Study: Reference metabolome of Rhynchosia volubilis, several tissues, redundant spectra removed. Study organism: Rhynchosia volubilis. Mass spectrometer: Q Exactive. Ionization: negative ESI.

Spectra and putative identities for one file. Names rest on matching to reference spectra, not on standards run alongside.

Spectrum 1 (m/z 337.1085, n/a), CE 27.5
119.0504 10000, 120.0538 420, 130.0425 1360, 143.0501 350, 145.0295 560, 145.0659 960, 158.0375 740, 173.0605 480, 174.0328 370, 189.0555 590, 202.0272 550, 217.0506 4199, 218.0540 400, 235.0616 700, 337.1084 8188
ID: The ion is C20H17O5-. Estimated probability 0.99.
Annotated peaks: 119.0504 = C8H7O-; 130.0425 = C9H6O-•; 145.0295 = C9H5O2-; 145.0659 = C10H9O-; 173.0605 = C11H9O2-; 189.0555 = C11H9O3-; 217.0506 = C12H9O4-; 235.0616 = C12H11O5-; 337.1084 = C20H17O5- precursor

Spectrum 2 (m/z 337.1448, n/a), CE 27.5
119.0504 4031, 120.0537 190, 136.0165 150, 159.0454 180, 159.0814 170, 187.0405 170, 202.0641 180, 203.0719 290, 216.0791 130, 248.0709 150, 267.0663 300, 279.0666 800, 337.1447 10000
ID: C21H21O4-; most likely C21H22O4 as [M-H]-. No structure assigned. Estimated probability 0.98.
Candidates for C21H22O4 [M-H]-, with the chance of each: 13% Lespeflorin A2, COc1ccc(C2CC(=O)c3ccc(O)c(CC=C(C)C)c3O2)cc1; 87% other
Annotated peaks: 119.0504 = C8H7O-; 159.0454 = C10H7O2-; 159.0814 = C11H11O-; 187.0405 = C11H7O3-; 203.0719 = C12H11O3-; 267.0663 = C16H11O4- (loss of C5H10); 279.0666 = C17H11O4- (loss of C4H10); 337.1447 = C21H21O4- precursor

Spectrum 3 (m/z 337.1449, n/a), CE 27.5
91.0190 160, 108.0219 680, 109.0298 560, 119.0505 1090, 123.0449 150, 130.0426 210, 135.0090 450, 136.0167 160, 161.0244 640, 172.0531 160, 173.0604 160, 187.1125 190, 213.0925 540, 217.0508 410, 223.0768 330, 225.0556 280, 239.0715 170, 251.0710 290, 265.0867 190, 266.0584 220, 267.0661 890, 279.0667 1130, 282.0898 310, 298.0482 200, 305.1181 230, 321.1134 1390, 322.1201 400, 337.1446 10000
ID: C21H21O4-; most likely C21H22O4 as [M-H]-. No structure assigned. Estimated probability 0.99.
Annotated peaks: 108.0219 = C6H4O2-•; 109.0298 = C6H5O2-; 119.0505 = C8H7O-; 123.0449 = C7H7O2-; 130.0426 = C9H6O-•; 136.0167 = C7H4O3-•; 161.0244 = C9H5O3-; 172.0531 = C11H8O2-•; 173.0604 = C11H9O2-; 187.1125 = C13H15O-; 213.0925 = C14H13O2-; 217.0508 = C12H9O4-; 223.0768 = C15H11O2-; 225.0556 = C14H9O3-; 239.0715 = C15H11O3- (loss of C6H10O); 251.0710 = C16H11O3- (loss of C5H10O); 265.0867 = C17H13O3- (loss of C4H8O); 266.0584 = C16H10O4-•; 267.0661 = C16H11O4- (loss of C5H10); 279.0667 = C17H11O4- (loss of C4H10); 282.0898 = C17H14O4-•; 305.1181 = C20H17O3- (loss of CH4O); 321.1134 = C20H17O4- (loss of CH4); 337.1446 = C21H21O4- precursor

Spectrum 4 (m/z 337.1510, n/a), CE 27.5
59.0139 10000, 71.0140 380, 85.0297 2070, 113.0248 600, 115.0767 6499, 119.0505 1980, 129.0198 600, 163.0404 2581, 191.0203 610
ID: The ion is C14H25O9-. Estimated probability 1.00.
Annotated peaks: 59.0139 = C2H3O2-; 85.0297 = C4H5O2-; 113.0248 = C5H5O3-; 115.0767 = C6H11O2-; 119.0505 = C8H7O-; 129.0198 = C5H5O4-; 163.0404 = C9H7O3-; 191.0203 = C6H7O7-

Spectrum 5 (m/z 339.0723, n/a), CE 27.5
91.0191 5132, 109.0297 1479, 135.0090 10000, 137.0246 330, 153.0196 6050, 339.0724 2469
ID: C15H15O9-; most likely C15H16O9 as [M-H]-. No structure assigned. Estimated probability 0.98.
Annotated peaks: 109.0297 = C6H5O2-; 153.0196 = C7H5O4-; 339.0724 = C15H15O9- precursor

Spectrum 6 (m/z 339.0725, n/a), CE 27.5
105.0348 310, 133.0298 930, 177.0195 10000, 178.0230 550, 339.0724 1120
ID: Neutral formula C15H16O9 ([M-H]-); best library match Esculin, SMILES O=c1ccc2cc(OC3OC(CO)C(O)C(O)C3O)c(O)cc2o1. Ambiguous: Cichoriin (O=c1ccc2cc(O)c(OC3OC(CO)C(O)C(O)C3O)cc2o1) fits too. Class: Phenylpropanoids and polyketides / Coumarins and derivatives.
Annotated peaks: 105.0348 = C7H5O-; 133.0298 = C8H5O2-; 177.0195 = C9H5O4-; 339.0724 = C15H15O9- precursor

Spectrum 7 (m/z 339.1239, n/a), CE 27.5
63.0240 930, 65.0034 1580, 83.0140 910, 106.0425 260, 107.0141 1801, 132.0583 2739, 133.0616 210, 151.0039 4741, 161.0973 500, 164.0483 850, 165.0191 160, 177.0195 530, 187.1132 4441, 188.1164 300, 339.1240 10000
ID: 5,7-dihydroxy-2-[4-hydroxy-3-(3-methylbut-2-enyl)phenyl]-2,3-dihydrochromen-4-one, C20H20O5, [M-H]-, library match (level 2). SMILES CC(C)=CCc1cc(C2CC(=O)c3c(O)cc(O)cc3O2)ccc1O. Class: Flavonoids.
Annotated peaks: 63.0240 = C5H3-; 65.0034 = C4HO-; 83.0140 = C4H3O2-; 132.0583 = C9H8O-•; 161.0973 = C11H13O- (*c1ccc(O)c(CC=C(C)C)c1); 164.0483 = C9H8O3-•; 165.0191 = C8H5O4-; 177.0195 = C9H5O4- (*C1CC(=O)c2c(O)cc(O)cc2O1); 187.1132 = C13H15O-; 339.1240 = C20H19O5- precursor

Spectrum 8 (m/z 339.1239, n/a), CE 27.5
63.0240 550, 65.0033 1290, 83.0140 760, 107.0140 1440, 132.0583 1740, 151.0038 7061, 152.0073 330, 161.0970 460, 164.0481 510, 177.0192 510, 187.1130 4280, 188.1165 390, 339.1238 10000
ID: Neutral formula C20H20O5 ([M-H]-); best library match 5,7-dihydroxy-2-[4-hydroxy-3-(3-methylbut-2-enyl)phenyl]-2,3-dihydrochromen-4-one, SMILES CC(C)=CCc1cc(C2CC(=O)c3c(O)cc(O)cc3O2)ccc1O. Compound class: Phenylpropanoids and polyketides / Flavonoids.
Annotated peaks: 63.0240 = C5H3-; 65.0033 = C4HO-; 83.0140 = C4H3O2-; 132.0583 = C9H8O-•; 161.0970 = C11H13O- (*c1ccc(O)c(CC=C(C)C)c1); 177.0192 = C9H5O4- (*C1CC(=O)c2c(O)cc(O)cc2O1); 187.1130 = C13H15O-; 339.1238 = C20H19O5- precursor

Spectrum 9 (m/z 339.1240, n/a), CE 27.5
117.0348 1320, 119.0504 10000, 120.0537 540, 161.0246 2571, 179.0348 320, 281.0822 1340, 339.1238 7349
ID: C20H19O5-; most likely C20H20O5 as [M-H]-. No structure assigned. Estimated probability 0.98.
Annotated peaks: 117.0348 = C8H5O-; 119.0504 = C8H7O-; 161.0246 = C9H5O3-; 281.0822 = C17H13O4- (loss of C3H6O); 339.1238 = C20H19O5- precursor

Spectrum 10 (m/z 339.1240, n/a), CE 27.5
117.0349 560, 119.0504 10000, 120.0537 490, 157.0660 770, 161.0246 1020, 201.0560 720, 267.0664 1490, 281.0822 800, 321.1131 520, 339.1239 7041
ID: C20H19O5-; most likely C20H20O5 as [M-H]-. No structure assigned. Estimated probability 0.99.
Annotated peaks: 117.0349 = C8H5O-; 119.0504 = C8H7O-; 157.0660 = C11H9O-; 161.0246 = C9H5O3-; 201.0560 = C12H9O3-; 267.0664 = C16H11O4- (loss of C4H8O); 281.0822 = C17H13O4- (loss of C3H6O); 321.1131 = C20H17O4- (loss of H2O); 339.1239 = C20H19O5- precursor

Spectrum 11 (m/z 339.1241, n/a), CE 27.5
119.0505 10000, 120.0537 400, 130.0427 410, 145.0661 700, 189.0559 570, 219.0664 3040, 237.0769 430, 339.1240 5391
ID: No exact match. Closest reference: Sakuranetin, COc1cc(O)c2c(c1)OC(c1ccc(O)cc1)CC2=O ([M-H]- 285.0768), shifted by +54.0470 (+C4H6). (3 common, 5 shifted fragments) Formula C20H20O5, [M-H]-. Treat the relationship as a lead only.
Annotated peaks: 119.0505 = C8H7O-; 219.0664 = C12H11O4-; 339.1240 = C20H19O5- precursor

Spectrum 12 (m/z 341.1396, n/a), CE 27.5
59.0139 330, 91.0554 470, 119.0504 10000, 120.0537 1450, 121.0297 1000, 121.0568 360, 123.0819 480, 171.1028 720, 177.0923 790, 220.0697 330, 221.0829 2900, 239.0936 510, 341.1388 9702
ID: Level 3: related to the [M-H]- ion of Sakuranetin, COc1cc(O)c2c(c1)OC(c1ccc(O)cc1)CC2=O, with +C4H8 (+56.0626 Da). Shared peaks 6, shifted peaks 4. Likely C20H22O5, observed as [M-H]-. The link is tentative.
Annotated peaks: 91.0554 = C7H7-; 119.0504 = C8H7O-; 121.0297 = C7H5O2-; 177.0923 = C11H13O2-; 221.0829 = C12H13O4-; 341.1388 = C20H21O5- precursor

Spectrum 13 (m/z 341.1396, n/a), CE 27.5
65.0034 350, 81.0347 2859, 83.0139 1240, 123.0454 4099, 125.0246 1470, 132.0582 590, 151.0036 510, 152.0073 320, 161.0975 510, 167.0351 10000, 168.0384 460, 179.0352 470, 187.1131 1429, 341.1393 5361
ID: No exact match. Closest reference: phloretin, O=C(CCc1ccc(O)cc1)c1c(O)cc(O)cc1O ([M-H]- 273.0768), shifted by +68.0626 (+C5H8). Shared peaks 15, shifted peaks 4. So [M-H]- of C20H22O5.
Annotated peaks: 65.0034 = C4HO-; 81.0347 = C5H5O-; 83.0139 = C4H3O2-; 123.0454 = C7H7O2-; 125.0246 = C6H5O3-; 161.0975 = C11H13O-; 167.0351 = C8H7O4-; 179.0352 = C9H7O4-; 187.1131 = C13H15O-; 341.1393 = C20H21O5- precursor

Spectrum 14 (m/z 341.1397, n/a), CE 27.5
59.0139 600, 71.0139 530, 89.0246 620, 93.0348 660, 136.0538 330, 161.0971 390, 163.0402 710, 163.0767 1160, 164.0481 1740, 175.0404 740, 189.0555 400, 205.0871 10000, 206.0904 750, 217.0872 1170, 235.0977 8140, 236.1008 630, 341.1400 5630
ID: The ion is C20H21O5-. Estimated probability 1.00.
Annotated peaks: 59.0139 = C2H3O2-; 71.0139 = C3H3O2-; 89.0246 = C3H5O3-; 93.0348 = C6H5O-; 163.0402 = C9H7O3-; 163.0767 = C10H11O2-; 164.0481 = C9H8O3-•; 175.0404 = C10H7O3-; 189.0555 = C11H9O3-; 205.0871 = C12H13O3-; 217.0872 = C13H13O3-; 235.0977 = C13H15O4-; 341.1400 = C20H21O5- precursor

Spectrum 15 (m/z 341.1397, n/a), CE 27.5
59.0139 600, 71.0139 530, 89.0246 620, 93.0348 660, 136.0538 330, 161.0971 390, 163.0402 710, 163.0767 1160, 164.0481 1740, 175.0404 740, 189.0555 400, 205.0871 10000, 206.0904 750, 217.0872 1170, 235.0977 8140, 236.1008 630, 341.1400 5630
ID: The ion is C20H21O5-. Estimated probability 1.00.
Annotated peaks: 59.0139 = C2H3O2-; 71.0139 = C3H3O2-; 89.0246 = C3H5O3-; 93.0348 = C6H5O-; 163.0402 = C9H7O3-; 163.0767 = C10H11O2-; 164.0481 = C9H8O3-•; 175.0404 = C10H7O3-; 189.0555 = C11H9O3-; 205.0871 = C12H13O3-; 217.0872 = C13H13O3-; 235.0977 = C13H15O4-; 341.1400 = C20H21O5- precursor

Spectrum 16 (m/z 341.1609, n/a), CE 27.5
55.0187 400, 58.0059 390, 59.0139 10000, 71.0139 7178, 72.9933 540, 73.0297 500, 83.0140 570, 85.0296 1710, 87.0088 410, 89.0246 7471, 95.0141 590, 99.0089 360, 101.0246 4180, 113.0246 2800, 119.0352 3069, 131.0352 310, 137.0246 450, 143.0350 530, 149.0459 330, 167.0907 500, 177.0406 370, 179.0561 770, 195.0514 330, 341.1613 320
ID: C17H25O7-; most likely C17H26O7 as [M-H]-. No structure assigned. Estimated probability 0.96.
Annotated peaks: 55.0187 = C3H3O-; 59.0139 = C2H3O2-; 71.0139 = C3H3O2-; 72.9933 = C2HO3-; 73.0297 = C3H5O2-; 83.0140 = C4H3O2-; 85.0296 = C4H5O2-; 87.0088 = C3H3O3-; 89.0246 = C3H5O3-; 95.0141 = C5H3O2-; 101.0246 = C4H5O3-; 113.0246 = C5H5O3-; 119.0352 = C4H7O4-; 137.0246 = C7H5O3-; 143.0350 = C6H7O4-; 179.0561 = C6H11O6-; 341.1613 = C17H25O7- precursor

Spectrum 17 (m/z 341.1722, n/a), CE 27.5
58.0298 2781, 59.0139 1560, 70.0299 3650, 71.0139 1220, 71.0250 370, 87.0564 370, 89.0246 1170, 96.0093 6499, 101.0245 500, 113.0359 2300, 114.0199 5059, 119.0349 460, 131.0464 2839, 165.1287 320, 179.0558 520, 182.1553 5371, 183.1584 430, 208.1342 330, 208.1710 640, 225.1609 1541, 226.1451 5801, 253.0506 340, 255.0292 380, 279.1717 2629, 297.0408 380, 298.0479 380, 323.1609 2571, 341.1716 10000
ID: C16H25N2O6-; most likely C16H26N2O6 as [M-H]-. No structure assigned. Estimated probability 1.00.
Annotated peaks: 58.0298 = C2H4NO-; 59.0139 = C2H3O2-; 70.0299 = C3H4NO-; 71.0139 = C3H3O2-; 71.0250 = C2H3N2O-; 87.0564 = C3H7N2O-; 89.0246 = C3H5O3-; 96.0093 = C4H2NO2-; 101.0245 = C4H5O3-; 113.0359 = C4H5N2O2-; 114.0199 = C4H4NO3-; 119.0349 = C4H7O4-; 131.0464 = C4H7N2O3-; 165.1287 = C11H17O-; 179.0558 = C6H11O6-; 182.1553 = C11H20NO-; 208.1342 = C12H18NO2-; 208.1710 = C13H22NO-; 225.1609 = C12H21N2O2-; 226.1451 = C12H20NO3-; 279.1717 = C15H23N2O3- (loss of CH2O3); 323.1609 = C16H23N2O5- (loss of H2O); 341.1716 = C16H25N2O6- precursor

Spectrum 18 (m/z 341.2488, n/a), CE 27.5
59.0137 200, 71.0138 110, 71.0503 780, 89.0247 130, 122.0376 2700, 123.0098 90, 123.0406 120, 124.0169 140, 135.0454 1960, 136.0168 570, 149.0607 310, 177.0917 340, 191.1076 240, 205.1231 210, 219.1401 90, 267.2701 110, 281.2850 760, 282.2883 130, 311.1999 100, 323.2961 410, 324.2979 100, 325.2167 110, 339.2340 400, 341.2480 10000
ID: C23H33O2-; most likely C23H34O2 as [M-H]-. No structure assigned. Class: Phenols. Estimated probability 0.95.
Candidates for C23H34O2 [M-H]-, with the chance of each: 8% 5-((8Z,11Z,14Z)-heptadeca-8,11,14-trien-1-yl)resorcinol, CCC=CCC=CCC=CCCCCCCCc1cc(O)cc(O)c1; 6% 3-heptadeca-8,11,14-trienylbenzene-1,2-diol, CCC=CCC=CCC=CCCCCCCCc1cccc(O)c1O; 86% other
Annotated peaks: 59.0137 = C2H3O2-; 71.0138 = C3H3O2-; 71.0503 = C4H7O-; 122.0376 = C7H6O2-•; 135.0454 = C8H7O2-; 149.0607 = C9H9O2-; 177.0917 = C11H13O2-; 191.1076 = C12H15O2-; 205.1231 = C13H17O2-; 341.2480 = C23H33O2- precursor

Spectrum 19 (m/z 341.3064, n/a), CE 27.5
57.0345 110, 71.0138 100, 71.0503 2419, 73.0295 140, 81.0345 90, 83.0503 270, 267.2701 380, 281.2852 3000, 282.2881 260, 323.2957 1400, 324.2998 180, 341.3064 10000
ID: The ion is C21H41O3-. Estimated probability 1.00.
Annotated peaks: 71.0503 = C4H7O-; 73.0295 = C3H5O2-; 83.0503 = C5H7O-; 267.2701 = C18H35O- (loss of C3H6O2); 281.2852 = C19H37O- (loss of C2H4O2); 323.2957 = C21H39O2- (loss of H2O); 341.3064 = C21H41O3- precursor

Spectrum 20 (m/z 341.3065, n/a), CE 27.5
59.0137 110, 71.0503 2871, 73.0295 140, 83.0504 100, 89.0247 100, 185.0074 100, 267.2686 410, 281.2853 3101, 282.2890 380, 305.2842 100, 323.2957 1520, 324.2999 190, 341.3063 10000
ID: The ion is C21H41O3-. Estimated probability 1.00.
Annotated peaks: 71.0503 = C4H7O-; 73.0295 = C3H5O2-; 281.2853 = C19H37O- (loss of C2H4O2); 323.2957 = C21H39O2- (loss of H2O); 341.3063 = C21H41O3- precursor

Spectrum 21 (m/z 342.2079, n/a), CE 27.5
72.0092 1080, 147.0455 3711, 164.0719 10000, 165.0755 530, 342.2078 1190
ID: Tentative composition C21H28NO3-. Class: Carboxylic acids and derivatives. Estimated probability 0.74.
Annotated peaks: 72.0092 = C2H2NO2-; 147.0455 = C9H7O2-; 164.0719 = C9H10NO2-; 342.2078 = C21H28NO3- precursor

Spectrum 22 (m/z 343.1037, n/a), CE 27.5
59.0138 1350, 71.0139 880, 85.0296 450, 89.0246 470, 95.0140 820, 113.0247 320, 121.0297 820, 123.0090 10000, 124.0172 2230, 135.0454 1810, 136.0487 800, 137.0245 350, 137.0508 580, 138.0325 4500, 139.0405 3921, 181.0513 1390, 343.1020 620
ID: C15H19O9-; most likely C15H20O9 as [M-H]-. No structure assigned. Class: Organooxygen compounds. Estimated probability 0.98.
Candidates for C15H20O9 [M-H]-, with the chance of each: 8% COc1cc(OC2OC(COC(C)=O)C(O)C(O)C2O)ccc1O (in silico); 5% COc1cc(O)ccc1OC1OC(COC(C)=O)C(O)C(O)C1O (in silico); 3% COc1cc(OC2OC(CO)C(O)C(O)C2OC(C)=O)ccc1O (in silico); 84% other
Annotated peaks: 59.0138 = C2H3O2-; 71.0139 = C3H3O2-; 85.0296 = C4H5O2-; 89.0246 = C3H5O3-; 95.0140 = C5H3O2-; 121.0297 = C7H5O2-; 124.0172 = C6H4O3-•; 135.0454 = C8H7O2-; 138.0325 = C7H6O3-•; 139.0405 = C7H7O3-; 181.0513 = C9H9O4-; 343.1020 = C15H19O9- precursor
